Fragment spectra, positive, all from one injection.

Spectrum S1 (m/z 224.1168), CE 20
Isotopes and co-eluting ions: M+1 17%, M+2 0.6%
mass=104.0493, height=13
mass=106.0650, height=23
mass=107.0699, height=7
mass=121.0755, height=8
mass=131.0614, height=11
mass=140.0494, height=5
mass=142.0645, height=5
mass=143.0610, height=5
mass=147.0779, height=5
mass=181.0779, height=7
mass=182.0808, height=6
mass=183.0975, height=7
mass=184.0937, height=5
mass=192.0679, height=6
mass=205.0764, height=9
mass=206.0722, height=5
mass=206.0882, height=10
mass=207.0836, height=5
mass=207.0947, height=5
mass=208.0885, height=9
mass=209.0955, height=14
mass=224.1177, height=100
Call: [M+H]+ of C14H13N3. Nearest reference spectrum Mepanipyrim, CC#Cc1cc(C)nc(Nc2ccccc2)n1; the fit is partial, so an isomer is as likely. (Organoheterocyclic compounds > Diazines). tR 0.7 min.
Peaks: m/z 224.1177 C14H14N3+ precursor | m/z 208.0885 C13H10N3+ (CH4 lost) | m/z 181.0779 C12H9N2+ (C2H5N lost) | m/z 143.0610 C9H7N2+ (C5H7N lost) | m/z 142.0645 C10H8N+ (C4H6N2 lost) | m/z 140.0494 C10H6N+ (C4H8N2 lost) | m/z 131.0614 C8H7N2+ (C6H7N lost) | m/z 121.0755 C7H9N2+ | m/z 106.0650 C7H8N+ | m/z 104.0493 C7H6N+

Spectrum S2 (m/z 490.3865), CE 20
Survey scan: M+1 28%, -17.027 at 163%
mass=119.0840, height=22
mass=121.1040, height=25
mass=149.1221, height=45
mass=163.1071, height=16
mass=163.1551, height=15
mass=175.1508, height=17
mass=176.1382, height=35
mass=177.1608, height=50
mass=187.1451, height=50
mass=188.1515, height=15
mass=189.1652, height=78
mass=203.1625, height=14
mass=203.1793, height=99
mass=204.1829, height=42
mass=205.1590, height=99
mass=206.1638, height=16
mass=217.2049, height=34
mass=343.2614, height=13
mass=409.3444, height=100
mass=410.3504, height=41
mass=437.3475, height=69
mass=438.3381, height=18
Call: The ion is C30H52NO4+. (p = 0.95). tR 1.7 min.
Peaks: m/z 438.3381 C29H44NO2+ (CH8O2 lost) | m/z 409.3444 C29H45O+ (CH7NO3 lost) | m/z 343.2614 C23H35O2+ | m/z 205.1590 C14H21O+ | m/z 203.1793 C15H23+ | m/z 203.1625 C11H23O3+ | m/z 189.1652 C14H21+ | m/z 119.0840 C9H11+

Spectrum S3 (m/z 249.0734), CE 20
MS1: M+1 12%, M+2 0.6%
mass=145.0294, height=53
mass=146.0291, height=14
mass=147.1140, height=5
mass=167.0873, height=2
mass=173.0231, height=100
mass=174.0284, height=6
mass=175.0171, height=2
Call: No annotation. tR 1.4 min.

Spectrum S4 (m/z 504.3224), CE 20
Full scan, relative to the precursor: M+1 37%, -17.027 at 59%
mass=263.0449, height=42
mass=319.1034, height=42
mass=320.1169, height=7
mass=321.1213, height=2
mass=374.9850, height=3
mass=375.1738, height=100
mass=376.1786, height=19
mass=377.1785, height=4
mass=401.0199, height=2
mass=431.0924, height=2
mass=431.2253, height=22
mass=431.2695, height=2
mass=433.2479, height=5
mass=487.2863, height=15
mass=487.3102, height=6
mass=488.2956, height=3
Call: Unknown. tR 1.8 min.

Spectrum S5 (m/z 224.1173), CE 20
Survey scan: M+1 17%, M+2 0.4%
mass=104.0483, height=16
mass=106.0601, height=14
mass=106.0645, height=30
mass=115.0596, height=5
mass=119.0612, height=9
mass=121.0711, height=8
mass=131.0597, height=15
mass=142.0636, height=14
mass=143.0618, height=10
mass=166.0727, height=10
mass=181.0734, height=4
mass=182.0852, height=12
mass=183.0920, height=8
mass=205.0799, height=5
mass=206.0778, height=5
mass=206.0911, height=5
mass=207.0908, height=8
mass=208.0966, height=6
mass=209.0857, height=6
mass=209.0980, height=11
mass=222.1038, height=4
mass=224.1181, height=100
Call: The ion is C14H14N3+. Class: Diazines. (p = 0.97). tR 0.7 min.
Peaks: m/z 224.1181 C14H14N3+ precursor | m/z 207.0908 C14H11N2+ (NH3 lost) | m/z 183.0920 C12H11N2+ (C2H3N lost) | m/z 143.0618 C9H7N2+ (C5H7N lost) | m/z 142.0636 C10H8N+ (C4H6N2 lost) | m/z 131.0597 C8H7N2+ (C6H7N lost) | m/z 119.0612 C7H7N2+ | m/z 106.0645 C7H8N+ | m/z 104.0483 C7H6N+

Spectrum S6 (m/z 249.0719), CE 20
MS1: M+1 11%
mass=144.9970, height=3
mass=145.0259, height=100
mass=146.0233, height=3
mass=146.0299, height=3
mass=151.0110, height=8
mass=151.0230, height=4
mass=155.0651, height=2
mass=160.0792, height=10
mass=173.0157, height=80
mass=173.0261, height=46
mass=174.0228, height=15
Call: No confident match or formula. tR 1.4 min.

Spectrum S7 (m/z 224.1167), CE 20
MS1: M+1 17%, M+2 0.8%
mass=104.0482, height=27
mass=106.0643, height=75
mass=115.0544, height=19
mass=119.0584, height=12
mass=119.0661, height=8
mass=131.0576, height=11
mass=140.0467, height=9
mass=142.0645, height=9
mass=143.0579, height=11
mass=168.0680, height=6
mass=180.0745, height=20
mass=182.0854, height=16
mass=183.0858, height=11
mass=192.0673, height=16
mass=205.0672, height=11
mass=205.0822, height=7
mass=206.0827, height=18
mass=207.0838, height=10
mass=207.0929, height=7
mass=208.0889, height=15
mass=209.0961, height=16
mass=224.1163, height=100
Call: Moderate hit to Mepanipyrim, c1cccc(Nc2nc(C)cc(C#CC)n2)c1; C14H13N3 as [M+H]+. The formula is firmer than the structure. Belongs to Diazines. tR 0.7 min.
Peaks: m/z 208.0889 C13H10N3+ (CH4 lost) | m/z 207.0929 C14H11N2+ (NH3 lost) | m/z 142.0645 C10H8N+ (C4H6N2 lost) | m/z 115.0544 C9H7+ | m/z 106.0643 C7H8N+ | m/z 104.0482 C7H6N+

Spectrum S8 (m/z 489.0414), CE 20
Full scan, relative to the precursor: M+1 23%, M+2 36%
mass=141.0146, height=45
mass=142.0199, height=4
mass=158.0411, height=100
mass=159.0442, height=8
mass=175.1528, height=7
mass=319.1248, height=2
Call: Putatively Flufenoxuron (C21H11ClF6N2O3, [M+H]+): c1ccc(F)c(C(=O)NC(=O)Nc2ccc(Oc3ccc(C(F)(F)F)cc3Cl)cc2F)c1F. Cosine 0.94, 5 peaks. tR 1.8 min.

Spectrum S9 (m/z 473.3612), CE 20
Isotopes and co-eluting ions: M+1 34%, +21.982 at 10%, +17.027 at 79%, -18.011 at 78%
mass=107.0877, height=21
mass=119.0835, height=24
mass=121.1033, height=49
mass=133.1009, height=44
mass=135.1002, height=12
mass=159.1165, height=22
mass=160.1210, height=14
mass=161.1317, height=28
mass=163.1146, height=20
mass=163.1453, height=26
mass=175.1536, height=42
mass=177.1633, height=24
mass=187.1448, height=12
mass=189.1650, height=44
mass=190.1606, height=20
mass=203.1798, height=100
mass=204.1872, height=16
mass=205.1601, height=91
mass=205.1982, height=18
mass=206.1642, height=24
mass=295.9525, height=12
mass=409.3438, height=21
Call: The ion is C30H49O4+. Class: Prenol lipids. (p = 1.00). tR 1.7 min.
Candidates for C30H48O4 [M+H]+, with the chance of each: Maslinic acid, CC1(C)CCC2(C(=O)O)CCC3(C)C(=CCC4C5(C)CC(O)C(O)C(C)(C)C5CCC43C)C2C1: 0.11 | Corosolic acid, CC1CCC2(C(=O)O)CCC3(C)C(=CCC4C5(C)CC(O)C(O)C(C)(C)C5CCC43C)C2C1C: 0.06 | Pomolic acid, CC1CCC2(C(=O)O)CCC3(C)C(=CCC4C5(C)CCC(O)C(C)(C)C5CCC43C)C2C1(C)O: 0.04 | not listed: 0.79
Peaks: m/z 409.3438 C29H45O+ (CH2O2 + H2O lost) | m/z 205.1601 C14H21O+ | m/z 203.1798 C15H23+ | m/z 189.1650 C14H21+ | m/z 177.1633 C13H21+ | m/z 161.1317 C12H17+ | m/z 159.1165 C12H15+ | m/z 135.1002 C6H15O3+ | m/z 133.1009 C10H13+

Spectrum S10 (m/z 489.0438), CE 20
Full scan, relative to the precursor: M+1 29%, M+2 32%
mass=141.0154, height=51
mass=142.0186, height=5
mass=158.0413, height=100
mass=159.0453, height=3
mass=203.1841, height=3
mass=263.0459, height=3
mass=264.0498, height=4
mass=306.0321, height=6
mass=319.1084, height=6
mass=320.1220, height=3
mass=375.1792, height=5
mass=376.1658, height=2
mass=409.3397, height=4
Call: Level 3: C21H11ClF6N2O3 | [M+H]+ | Flufenoxuron or isomer | O=C(NC(=O)c1c(F)cccc1F)Nc1ccc(Oc2ccc(C(F)(F)F)cc2Cl)cc1F. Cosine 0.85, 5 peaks. tR 1.8 min.

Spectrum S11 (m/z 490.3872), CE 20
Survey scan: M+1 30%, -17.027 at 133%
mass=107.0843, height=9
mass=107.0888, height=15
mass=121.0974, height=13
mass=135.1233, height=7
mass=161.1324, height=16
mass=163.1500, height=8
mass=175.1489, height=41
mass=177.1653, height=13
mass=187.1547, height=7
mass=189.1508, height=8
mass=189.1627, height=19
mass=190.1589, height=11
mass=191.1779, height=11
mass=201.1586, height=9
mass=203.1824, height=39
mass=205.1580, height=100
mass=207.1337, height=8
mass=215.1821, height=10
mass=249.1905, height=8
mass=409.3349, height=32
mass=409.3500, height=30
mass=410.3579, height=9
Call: The ion is C30H52NO4+. Class: Prenol lipids. (p = 0.96). tR 1.7 min.
Peaks: m/z 409.3500 C29H45O+ (CH7NO3 lost) | m/z 205.1580 C14H21O+ | m/z 191.1779 C14H23+ | m/z 190.1589 C13H20N+ | m/z 189.1627 C14H21+ | m/z 177.1653 C13H21+ | m/z 175.1489 C13H19+ | m/z 163.1500 C12H19+ | m/z 161.1324 C12H17+ | m/z 107.0843 C8H11+

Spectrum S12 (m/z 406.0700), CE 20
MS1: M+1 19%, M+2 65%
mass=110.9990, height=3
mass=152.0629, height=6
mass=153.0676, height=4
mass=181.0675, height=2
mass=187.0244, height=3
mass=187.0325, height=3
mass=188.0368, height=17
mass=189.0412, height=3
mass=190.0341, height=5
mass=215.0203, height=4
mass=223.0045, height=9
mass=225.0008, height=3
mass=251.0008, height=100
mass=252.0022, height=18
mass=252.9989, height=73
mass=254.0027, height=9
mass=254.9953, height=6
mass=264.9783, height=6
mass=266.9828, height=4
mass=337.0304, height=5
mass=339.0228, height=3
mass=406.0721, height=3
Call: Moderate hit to Difenoconazole, CC1COC(Cn2cncn2)(c2ccc(Oc3ccc(Cl)cc3)cc2Cl)O1; C19H17Cl2N3O3 as [M+H]+. The formula is firmer than the structure. (Benzene and substituted derivatives). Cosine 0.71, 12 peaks. tR 1.0 min.
Peaks: m/z 406.0721 C19H18Cl2N3O3+ precursor | m/z 215.0203 C8H8ClN2O3+ | m/z 187.0325 C12H8Cl+ | m/z 110.9990 C6H4Cl+

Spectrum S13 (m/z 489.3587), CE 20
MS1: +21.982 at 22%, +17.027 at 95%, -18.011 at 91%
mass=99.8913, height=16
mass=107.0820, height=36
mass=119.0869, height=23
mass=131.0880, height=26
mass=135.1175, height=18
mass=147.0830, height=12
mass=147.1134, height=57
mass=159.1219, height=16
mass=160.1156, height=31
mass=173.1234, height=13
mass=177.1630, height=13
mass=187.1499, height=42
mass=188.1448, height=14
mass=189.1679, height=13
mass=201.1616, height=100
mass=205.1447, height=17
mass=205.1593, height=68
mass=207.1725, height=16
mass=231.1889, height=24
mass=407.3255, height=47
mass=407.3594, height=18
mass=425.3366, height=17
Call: The ion is C30H49O5+. Class: Prenol lipids. (p = 0.91). tR 0.9 min.
Candidates for C30H48O5 [M+H]+, with the chance of each: euscaphic acid, CC1CCC2(C(=O)O)CCC3(C)C(=CCC4C5(C)CC(O)C(O)C(C)(C)C5CCC43C)C2C1(C)O: 0.10 | CC1CCC2(C(=O)O)CCC3(C)C(=CCC4C5(C)CC(O)OCC(C)(C)C5CCC43C)C2C1(C)O: 0.03 | Asiatic Acid, CC1CCC2(C(=O)O)CCC3(C)C(=CCC4C5(C)CC(O)C(O)C(C)(CO)C5CCC43C)C2C1C: 0.03 | not listed: 0.84
Peaks: m/z 207.1725 C14H23O+ | m/z 205.1593 C14H21O+ | m/z 205.1447 C10H21O4+ | m/z 201.1616 C15H21+ | m/z 187.1499 C14H19+ | m/z 177.1630 C13H21+ | m/z 135.1175 C10H15+ | m/z 119.0869 C9H11+

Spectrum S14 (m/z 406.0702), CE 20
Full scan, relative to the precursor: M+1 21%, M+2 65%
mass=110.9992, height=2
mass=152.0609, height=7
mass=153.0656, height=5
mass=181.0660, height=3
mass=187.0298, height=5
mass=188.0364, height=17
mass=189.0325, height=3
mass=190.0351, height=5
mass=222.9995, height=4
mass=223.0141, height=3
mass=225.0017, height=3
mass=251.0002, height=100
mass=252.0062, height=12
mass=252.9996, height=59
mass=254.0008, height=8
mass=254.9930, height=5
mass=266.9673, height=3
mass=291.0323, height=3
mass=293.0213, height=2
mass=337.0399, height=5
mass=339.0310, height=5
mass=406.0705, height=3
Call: [M+H]+ of C19H17Cl2N3O3. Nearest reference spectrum Difenoconazole, CC1COC(Cn2cncn2)(c2ccc(Oc3ccc(Cl)cc3)cc2Cl)O1; the fit is partial, so an isomer is as likely. Compound class: Benzenoids / Benzene and substituted derivatives. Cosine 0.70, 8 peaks. tR 1.1 min.
Peaks: m/z 406.0705 C19H18Cl2N3O3+ precursor | m/z 153.0656 C7H9N2O2+

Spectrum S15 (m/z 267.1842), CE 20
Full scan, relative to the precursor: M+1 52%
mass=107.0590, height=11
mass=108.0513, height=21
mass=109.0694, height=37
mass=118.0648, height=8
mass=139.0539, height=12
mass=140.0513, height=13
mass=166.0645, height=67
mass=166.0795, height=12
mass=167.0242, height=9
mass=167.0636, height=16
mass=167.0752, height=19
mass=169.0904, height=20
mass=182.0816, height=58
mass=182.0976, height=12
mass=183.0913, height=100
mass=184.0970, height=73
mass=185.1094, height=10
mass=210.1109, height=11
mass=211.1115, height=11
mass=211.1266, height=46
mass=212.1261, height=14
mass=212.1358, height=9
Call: Unassigned. tR 0.8 min.

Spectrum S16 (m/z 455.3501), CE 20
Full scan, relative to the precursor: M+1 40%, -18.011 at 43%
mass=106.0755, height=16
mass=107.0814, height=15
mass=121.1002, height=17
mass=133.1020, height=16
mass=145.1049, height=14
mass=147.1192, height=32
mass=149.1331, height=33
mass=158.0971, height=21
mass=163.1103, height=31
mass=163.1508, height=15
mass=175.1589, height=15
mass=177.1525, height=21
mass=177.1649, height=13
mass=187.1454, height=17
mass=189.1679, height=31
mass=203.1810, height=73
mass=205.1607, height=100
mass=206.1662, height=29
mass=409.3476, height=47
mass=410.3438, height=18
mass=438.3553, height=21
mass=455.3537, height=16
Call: The ion is C30H47O3+. Class: Prenol lipids. (p = 0.99). tR 1.7 min.
Candidates, with the chance of each: Hederagenin, CC1(C)CCC2(C(=O)O)CCC3(C)C(=CCC4C5(C)CCC(O)C(C)(CO)C5CCC43C)C2C1 as [M+H-H2O]+: 0.10 | oleanonic acid, CC1(C)CCC2(C(=O)O)CCC3(C)C(=CCC4C5(C)CCC(=O)C(C)(C)C5CCC43C)C2C1 as [M+H]+: 0.03 | Maslinic acid, CC1(C)CCC2(C(=O)O)CCC3(C)C(=CCC4C5(C)CC(O)C(O)C(C)(C)C5CCC43C)C2C1 as [M+H-H2O]+: 0.03 | not listed: 0.84
Peaks: m/z 455.3537 C30H47O3+ precursor | m/z 409.3476 C29H45O+ (CH2O2 lost) | m/z 205.1607 C14H21O+ | m/z 203.1810 C15H23+ | m/z 177.1649 C13H21+ | m/z 163.1103 C11H15O+ | m/z 149.1331 C11H17+ | m/z 133.1020 C10H13+ | m/z 121.1002 C9H13+

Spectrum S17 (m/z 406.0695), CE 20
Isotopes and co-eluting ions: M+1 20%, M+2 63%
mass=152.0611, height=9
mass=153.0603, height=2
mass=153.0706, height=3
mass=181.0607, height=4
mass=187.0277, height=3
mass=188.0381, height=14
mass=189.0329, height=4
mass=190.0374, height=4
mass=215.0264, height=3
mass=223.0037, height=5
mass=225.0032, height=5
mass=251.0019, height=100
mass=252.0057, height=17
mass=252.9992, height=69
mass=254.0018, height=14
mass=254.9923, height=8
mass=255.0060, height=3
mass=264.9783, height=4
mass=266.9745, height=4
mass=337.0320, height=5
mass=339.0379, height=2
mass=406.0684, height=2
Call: C19H17Cl2N3O3, seen as [M+H]+; assigned to Difenoconazole, CC1COC(Cn2cncn2)(c2ccc(Oc3ccc(Cl)cc3)cc2Cl)O1. Class: Benzene and substituted derivatives. (p = 0.90). tR 1.0 min.
Candidates for C19H17Cl2N3O3 [M+H]+, with the chance of each: Difenoconazole, CC1COC(Cn2cncn2)(c2ccc(Oc3ccc(Cl)cc3)cc2Cl)O1: 0.90 | not listed: 0.10
Peaks: m/z 406.0684 C19H18Cl2N3O3+ precursor | m/z 251.0019 C13H9Cl2O+ | m/z 190.0374 C6H9ClN3O2+

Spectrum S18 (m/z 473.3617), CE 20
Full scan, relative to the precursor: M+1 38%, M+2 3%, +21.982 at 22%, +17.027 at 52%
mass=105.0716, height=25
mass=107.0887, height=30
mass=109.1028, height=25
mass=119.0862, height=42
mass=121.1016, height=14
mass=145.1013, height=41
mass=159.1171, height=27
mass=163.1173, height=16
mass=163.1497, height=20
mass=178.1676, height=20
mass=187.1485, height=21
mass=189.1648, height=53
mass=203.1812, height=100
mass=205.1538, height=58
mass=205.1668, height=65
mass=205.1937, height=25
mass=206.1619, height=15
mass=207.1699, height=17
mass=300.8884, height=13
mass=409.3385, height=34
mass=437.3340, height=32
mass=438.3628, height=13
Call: The ion is C30H49O4+. Class: Prenol lipids. (p = 0.98). tR 1.7 min.
Candidates for C30H48O4 [M+H]+, with the chance of each: Maslinic acid, CC1(C)CCC2(C(=O)O)CCC3(C)C(=CCC4C5(C)CC(O)C(O)C(C)(C)C5CCC43C)C2C1: 0.08 | Corosolic acid, CC1CCC2(C(=O)O)CCC3(C)C(=CCC4C5(C)CC(O)C(O)C(C)(C)C5CCC43C)C2C1C: 0.06 | Pomolic acid, CC1CCC2(C(=O)O)CCC3(C)C(=CCC4C5(C)CCC(O)C(C)(C)C5CCC43C)C2C1(C)O: 0.06 | 24-hydroxyursolic acid, CC1CCC2(C(=O)O)CCC3(C)C(=CCC4C5(C)CCC(O)C(C)(CO)C5CCC43C)C2C1C: 0.03 | not listed: 0.77
Peaks: m/z 205.1937 C15H25+ | m/z 203.1812 C15H23+ | m/z 189.1648 C14H21+ | m/z 187.1485 C14H19+ | m/z 163.1497 C12H19+ | m/z 159.1171 C12H15+ | m/z 145.1013 C11H13+ | m/z 121.1016 C9H13+ | m/z 119.0862 C9H11+ | m/z 109.1028 C8H13+ | m/z 105.0716 C8H9+

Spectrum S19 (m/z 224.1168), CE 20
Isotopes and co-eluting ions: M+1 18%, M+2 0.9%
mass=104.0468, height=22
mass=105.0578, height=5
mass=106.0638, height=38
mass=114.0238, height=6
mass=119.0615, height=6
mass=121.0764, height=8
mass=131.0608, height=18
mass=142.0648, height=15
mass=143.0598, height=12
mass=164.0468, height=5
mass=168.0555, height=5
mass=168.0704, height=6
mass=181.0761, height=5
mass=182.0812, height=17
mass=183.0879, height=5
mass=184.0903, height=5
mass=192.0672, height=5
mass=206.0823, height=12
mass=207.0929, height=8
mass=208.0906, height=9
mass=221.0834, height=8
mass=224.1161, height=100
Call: The ion is C14H14N3+. (p = 1.00). tR 0.7 min.
Peaks: m/z 224.1161 C14H14N3+ precursor | m/z 207.0929 C14H11N2+ (NH3 lost) | m/z 181.0761 C12H9N2+ (C2H5N lost) | m/z 168.0555 C10H6N3+ (C4H8 lost) | m/z 143.0598 C9H7N2+ (C5H7N lost) | m/z 142.0648 C10H8N+ (C4H6N2 lost) | m/z 131.0608 C8H7N2+ (C6H7N lost) | m/z 121.0764 C7H9N2+ | m/z 119.0615 C7H7N2+ | m/z 106.0638 C7H8N+

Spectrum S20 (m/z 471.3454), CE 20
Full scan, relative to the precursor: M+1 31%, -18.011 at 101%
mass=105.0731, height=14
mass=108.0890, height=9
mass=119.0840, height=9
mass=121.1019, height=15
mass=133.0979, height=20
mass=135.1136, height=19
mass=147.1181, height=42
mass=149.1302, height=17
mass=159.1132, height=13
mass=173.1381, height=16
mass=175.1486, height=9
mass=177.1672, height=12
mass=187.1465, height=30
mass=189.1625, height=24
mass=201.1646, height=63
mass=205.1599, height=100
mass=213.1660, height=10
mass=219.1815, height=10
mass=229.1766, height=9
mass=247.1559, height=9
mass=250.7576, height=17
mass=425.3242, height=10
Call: The ion is C30H47O4+. Class: Prenol lipids. (p = 1.00). tR 1.0 min.
Candidates for C30H48O5 [M+H-H2O]+, with the chance of each: euscaphic acid, CC1CCC2(C(=O)O)CCC3(C)C(=CCC4C5(C)CC(O)C(O)C(C)(C)C5CCC43C)C2C1(C)O: 0.26 | not listed: 0.74
Peaks: m/z 213.1660 C16H21+ | m/z 205.1599 C14H21O+ | m/z 201.1646 C15H21+ | m/z 189.1625 C14H21+ | m/z 187.1465 C14H19+ | m/z 175.1486 C13H19+ | m/z 147.1181 C11H15+ | m/z 121.1019 C9H13+ | m/z 119.0840 C9H11+

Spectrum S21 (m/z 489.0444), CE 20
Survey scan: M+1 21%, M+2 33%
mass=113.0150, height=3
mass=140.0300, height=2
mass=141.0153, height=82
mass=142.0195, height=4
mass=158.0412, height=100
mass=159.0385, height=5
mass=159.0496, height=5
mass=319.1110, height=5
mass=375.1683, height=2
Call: Level 2: Flufenoxuron | C21H11ClF6N2O3 | [M+H]+ | O=C(NC(=O)c1c(F)cccc1F)Nc1ccc(Oc2ccc(C(F)(F)F)cc2Cl)cc1F. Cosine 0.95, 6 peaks. tR 1.8 min.
Peaks: m/z 140.0300 C7H4F2N+

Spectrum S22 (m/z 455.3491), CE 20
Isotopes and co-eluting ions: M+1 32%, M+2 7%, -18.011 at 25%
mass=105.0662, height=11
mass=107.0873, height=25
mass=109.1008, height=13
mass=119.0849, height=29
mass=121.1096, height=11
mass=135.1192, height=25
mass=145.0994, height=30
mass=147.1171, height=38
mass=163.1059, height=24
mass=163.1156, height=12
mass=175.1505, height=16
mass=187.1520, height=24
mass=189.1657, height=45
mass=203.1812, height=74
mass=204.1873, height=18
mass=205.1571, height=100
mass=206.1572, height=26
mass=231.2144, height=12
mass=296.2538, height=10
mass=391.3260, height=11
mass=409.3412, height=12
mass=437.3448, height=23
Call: The ion is C30H47O3+. Class: Prenol lipids. (p = 0.99). tR 1.7 min.
Candidates for C30H48O4 [M+H-H2O]+, with the chance of each: Hederagenin, CC1(C)CCC2(C(=O)O)CCC3(C)C(=CCC4C5(C)CCC(O)C(C)(CO)C5CCC43C)C2C1: 0.05 | Maslinic acid, CC1(C)CCC2(C(=O)O)CCC3(C)C(=CCC4C5(C)CC(O)C(O)C(C)(C)C5CCC43C)C2C1: 0.04 | Corosolic acid, CC1CCC2(C(=O)O)CCC3(C)C(=CCC4C5(C)CC(O)C(O)C(C)(C)C5CCC43C)C2C1C: 0.03 | not listed: 0.88
Peaks: m/z 437.3448 C30H45O2+ (H2O lost) | m/z 205.1571 C14H21O+ | m/z 203.1812 C15H23+ | m/z 189.1657 C14H21+ | m/z 147.1171 C11H15+ | m/z 145.0994 C11H13+ | m/z 119.0849 C9H11+ | m/z 109.1008 C8H13+ | m/z 107.0873 C8H11+

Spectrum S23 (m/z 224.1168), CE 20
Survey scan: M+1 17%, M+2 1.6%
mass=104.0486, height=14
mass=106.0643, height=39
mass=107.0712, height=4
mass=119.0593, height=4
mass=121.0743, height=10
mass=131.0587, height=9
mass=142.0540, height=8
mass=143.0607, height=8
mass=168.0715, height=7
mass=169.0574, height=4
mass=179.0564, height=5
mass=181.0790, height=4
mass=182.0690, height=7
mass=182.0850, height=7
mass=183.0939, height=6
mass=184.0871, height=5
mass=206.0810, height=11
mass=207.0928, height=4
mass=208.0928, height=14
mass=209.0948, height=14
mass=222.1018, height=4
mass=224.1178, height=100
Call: The ion is C14H14N3+. (p = 1.00). tR 0.7 min.
Peaks: m/z 224.1178 C14H14N3+ precursor | m/z 207.0928 C14H11N2+ (NH3 lost) | m/z 184.0871 C11H10N3+ (C3H4 lost) | m/z 143.0607 C9H7N2+ (C5H7N lost) | m/z 131.0587 C8H7N2+ (C6H7N lost) | m/z 121.0743 C7H9N2+ | m/z 119.0593 C7H7N2+ | m/z 106.0643 C7H8N+ | m/z 104.0486 C7H6N+

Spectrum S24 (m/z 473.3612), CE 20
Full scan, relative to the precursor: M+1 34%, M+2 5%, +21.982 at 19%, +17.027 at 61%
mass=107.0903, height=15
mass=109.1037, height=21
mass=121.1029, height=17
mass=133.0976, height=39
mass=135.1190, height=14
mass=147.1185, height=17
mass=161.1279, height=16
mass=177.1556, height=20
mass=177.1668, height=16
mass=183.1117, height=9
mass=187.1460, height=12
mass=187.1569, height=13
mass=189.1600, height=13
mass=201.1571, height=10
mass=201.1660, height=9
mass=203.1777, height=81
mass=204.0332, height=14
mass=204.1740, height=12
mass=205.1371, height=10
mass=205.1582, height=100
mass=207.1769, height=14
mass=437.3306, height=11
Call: The ion is C30H49O4+. Class: Prenol lipids. (p = 1.00). tR 1.7 min.
Candidates for C30H48O4 [M+H]+, with the chance of each: Maslinic acid, CC1(C)CCC2(C(=O)O)CCC3(C)C(=CCC4C5(C)CC(O)C(O)C(C)(C)C5CCC43C)C2C1: 0.13 | Corosolic acid, CC1CCC2(C(=O)O)CCC3(C)C(=CCC4C5(C)CC(O)C(O)C(C)(C)C5CCC43C)C2C1C: 0.04 | not listed: 0.83
Peaks: m/z 205.1582 C14H21O+ | m/z 203.1777 C15H23+ | m/z 201.1660 C15H21+ | m/z 147.1185 C11H15+ | m/z 121.1029 C9H13+

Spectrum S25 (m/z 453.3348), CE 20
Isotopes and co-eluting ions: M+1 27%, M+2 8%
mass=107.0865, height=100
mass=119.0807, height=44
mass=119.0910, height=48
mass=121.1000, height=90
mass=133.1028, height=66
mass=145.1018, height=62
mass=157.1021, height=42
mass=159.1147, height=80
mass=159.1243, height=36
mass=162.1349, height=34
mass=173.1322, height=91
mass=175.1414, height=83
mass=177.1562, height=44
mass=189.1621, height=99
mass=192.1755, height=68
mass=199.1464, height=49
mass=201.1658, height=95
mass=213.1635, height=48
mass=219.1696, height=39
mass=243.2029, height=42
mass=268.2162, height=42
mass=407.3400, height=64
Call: The ion is C30H45O3+. Class: Prenol lipids. (p = 0.97). tR 0.9 min.
Peaks: m/z 213.1635 C16H21+ | m/z 201.1658 C15H21+ | m/z 199.1464 C15H19+ | m/z 189.1621 C14H21+ | m/z 173.1322 C13H17+ | m/z 157.1021 C12H13+ | m/z 145.1018 C11H13+ | m/z 133.1028 C10H13+ | m/z 121.1000 C9H13+ | m/z 107.0865 C8H11+

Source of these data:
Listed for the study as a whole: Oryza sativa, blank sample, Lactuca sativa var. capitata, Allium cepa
Mass spectrometer: Waters Xevo G2 Q-Tof
Run details: organism: Fragaria x ananassa; tissue: calyx
Dataset: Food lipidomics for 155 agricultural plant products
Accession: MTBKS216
